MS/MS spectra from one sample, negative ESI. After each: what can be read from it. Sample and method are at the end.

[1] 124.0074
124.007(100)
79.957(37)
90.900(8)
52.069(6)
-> Ion C2H6NO3S-, likely [M-H]- of C2H7NO3S; structure open. Estimated probability 0.98. Observed at 2 s. CE 30.
Possible structures for C2H7NO3S [M-H]- (probability): 48% Taurine, NCCS(=O)(=O)O; 4% dimethylsulfamic acid, CN(C)S(=O)(=O)O; 48% none of these

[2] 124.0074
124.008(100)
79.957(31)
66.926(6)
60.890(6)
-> Ion C2H6NO3S-, likely [M-H]- of C2H7NO3S; structure open. Estimated probability 0.98. Observed at 8 s. CE 30.
Possible structures for C2H7NO3S [M-H]- (probability): 48% Taurine, NCCS(=O)(=O)O; 4% dimethylsulfamic acid, CN(C)S(=O)(=O)O; 48% none of these

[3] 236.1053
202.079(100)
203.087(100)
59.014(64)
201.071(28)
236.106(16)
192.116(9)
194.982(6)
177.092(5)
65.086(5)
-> Unknown. Observed at 10 s. CE 40.

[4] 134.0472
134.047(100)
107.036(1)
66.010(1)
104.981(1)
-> Composition C5H4N5-; not identified further. Estimated probability 1.00. Observed at 11 s. CE 10.

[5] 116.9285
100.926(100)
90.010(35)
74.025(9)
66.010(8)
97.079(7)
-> Unknown. Observed at 15 s. CE 40.

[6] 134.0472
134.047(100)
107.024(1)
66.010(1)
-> Composition C5H4N5-; not identified further. Estimated probability 1.00. Observed at 17 s. CE 10.

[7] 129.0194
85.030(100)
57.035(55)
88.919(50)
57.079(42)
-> Composition C5H5O4-; not identified further. Estimated probability 1.00. Observed at 19 s. CE 50.

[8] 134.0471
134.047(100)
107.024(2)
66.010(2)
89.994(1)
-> Composition C5H4N5-; not identified further. Estimated probability 0.99. Observed at 22 s. CE 10.

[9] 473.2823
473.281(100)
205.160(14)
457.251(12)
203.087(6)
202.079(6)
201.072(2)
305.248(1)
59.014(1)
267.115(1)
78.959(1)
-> Ion C28H42O4P-, likely [M-H]- of C28H43O4P; structure open. Estimated probability 0.96. Observed at 25 s. CE 40.
Possible structures for C28H43O4P [M-H]- (probability): 24% bis(2,4-ditert-butylphenyl) hydrogen phosphate, CC(C)(C)c1ccc(OP(=O)(O)Oc2ccc(C(C)(C)C)cc2C(C)(C)C)c(C(C)(C)C)c1; 22% bis(3,5-ditert-butyl-4-hydroxyphenyl)phosphinic acid, CC(C)(C)c1cc(P(=O)(O)c2cc(C(C)(C)C)c(O)c(C(C)(C)C)c2)cc(C(C)(C)C)c1O; 9% bis(3,5-ditert-butylphenyl) hydrogen phosphate, CC(C)(C)c1cc(OP(=O)(O)Oc2cc(C(C)(C)C)cc(C(C)(C)C)c2)cc(C(C)(C)C)c1; 6% CC(C)(C)CC(C)(C)c1ccc(OP(=O)(O)Oc2ccc(C(C)(C)CC(C)(C)C)cc2)cc1; 39% none of these

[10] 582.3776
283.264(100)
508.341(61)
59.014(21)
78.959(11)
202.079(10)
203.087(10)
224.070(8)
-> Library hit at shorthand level: LPC 18:0 | C26H54NO7P | [M+CH3COO]-. Compound class: lysophosphatidylcholine. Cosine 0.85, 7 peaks. Observed at 27 s. CE 40.

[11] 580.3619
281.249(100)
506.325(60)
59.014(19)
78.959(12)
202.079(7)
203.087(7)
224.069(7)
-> Composition C28H55NO9P-; not identified further. Class: Glycerophospholipids. Estimated probability 1.00. Observed at 27 s. CE 40.

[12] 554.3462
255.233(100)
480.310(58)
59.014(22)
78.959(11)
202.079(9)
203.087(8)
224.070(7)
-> Composition C26H53NO9P-; not identified further. Class: Glycerophospholipids. Estimated probability 1.00. Observed at 27 s. CE 40.

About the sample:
Instrument: Thermo Orbitrap Exploris 120
Run type: pooled QC
This injection: material: Colon; chromatography: HILIC; Premier ZHILIC column (2.1 × 100 mm, 1.7 μm)
Study: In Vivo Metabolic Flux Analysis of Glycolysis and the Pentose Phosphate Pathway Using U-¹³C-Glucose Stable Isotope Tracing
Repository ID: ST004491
